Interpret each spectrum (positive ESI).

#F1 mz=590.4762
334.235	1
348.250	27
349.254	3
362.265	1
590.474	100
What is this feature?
Likely formula C34H65NO5 ([M+Na]+, ion C34H65NNaO5+). Class: Carboxylic acids and derivatives. Retention 13.9 min.
Candidates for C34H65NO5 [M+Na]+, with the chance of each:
- CC(C)CCCCCCCCCCCC(=O)OC(CCCCCCCCCCCC(C)C)CC(=O)NCC(=O)O (0.30)
- NAGly 15:0/17:0, CCCCCCCCCCCCCCC(=O)OC(CCCCCCCC)CCCCCCCC(=O)NCC(=O)O (0.19)
- CCCCCCCCCCCCCCC(CC(=O)NCC(=O)O)OC(=O)CCCCCCCCCCCC(C)C (0.06)
- not listed (0.45)

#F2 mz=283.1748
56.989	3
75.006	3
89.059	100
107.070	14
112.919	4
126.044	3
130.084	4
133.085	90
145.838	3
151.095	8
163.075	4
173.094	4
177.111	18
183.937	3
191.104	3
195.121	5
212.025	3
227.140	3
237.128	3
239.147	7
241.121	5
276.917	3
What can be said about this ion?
Level 2: Hexaethylene glycol | C12H26O7 | [M+H]+ | OCCOCCOCCOCCOCCOCCO. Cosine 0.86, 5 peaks. Retention 15.8 min.

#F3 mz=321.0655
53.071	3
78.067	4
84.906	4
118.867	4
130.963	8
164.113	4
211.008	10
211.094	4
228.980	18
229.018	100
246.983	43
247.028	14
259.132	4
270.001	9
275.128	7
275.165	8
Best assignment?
No confident match or formula. Retention 14.7 min.

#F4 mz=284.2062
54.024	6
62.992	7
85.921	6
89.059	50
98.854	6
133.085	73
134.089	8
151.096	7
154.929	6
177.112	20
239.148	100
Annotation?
Likely formula C12H26O6 ([M+NH4]+, ion C12H30NO6+). Class: Organooxygen compounds. Retention 14.6 min.
Candidates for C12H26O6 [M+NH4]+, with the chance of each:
- 3,6,9,12,15-Pentaoxaheptadecan-1-ol, CCOCCOCCOCCOCCOCCO (0.33)
- not listed (0.67)

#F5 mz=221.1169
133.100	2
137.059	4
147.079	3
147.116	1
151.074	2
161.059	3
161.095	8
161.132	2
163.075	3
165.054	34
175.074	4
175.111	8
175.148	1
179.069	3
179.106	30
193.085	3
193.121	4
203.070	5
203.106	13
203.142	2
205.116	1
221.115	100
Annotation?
Ion formula C13H17O3+; adduct and structure open. Retention 14.6 min.

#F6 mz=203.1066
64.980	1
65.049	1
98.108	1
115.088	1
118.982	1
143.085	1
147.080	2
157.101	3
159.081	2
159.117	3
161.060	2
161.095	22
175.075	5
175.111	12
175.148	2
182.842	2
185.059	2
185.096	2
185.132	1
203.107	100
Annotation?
Ion formula C13H15O2+; adduct and structure open. Retention 15.1 min.

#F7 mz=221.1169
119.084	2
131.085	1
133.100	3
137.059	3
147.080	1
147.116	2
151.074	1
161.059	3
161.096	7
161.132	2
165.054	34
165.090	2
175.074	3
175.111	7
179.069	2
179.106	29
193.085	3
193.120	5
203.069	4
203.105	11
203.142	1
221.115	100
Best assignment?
Ion formula C13H17O3+; adduct and structure open. Retention 15.0 min.

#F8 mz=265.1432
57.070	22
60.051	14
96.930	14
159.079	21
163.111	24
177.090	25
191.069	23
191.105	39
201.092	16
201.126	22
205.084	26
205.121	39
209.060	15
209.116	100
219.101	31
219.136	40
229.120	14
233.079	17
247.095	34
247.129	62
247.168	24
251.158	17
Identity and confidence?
Ion formula C15H21O4+; adduct and structure open. Retention 15.1 min.

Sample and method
Source given for the study: environmental samples
Instrument: LTQ Orbitrap Elite
Sample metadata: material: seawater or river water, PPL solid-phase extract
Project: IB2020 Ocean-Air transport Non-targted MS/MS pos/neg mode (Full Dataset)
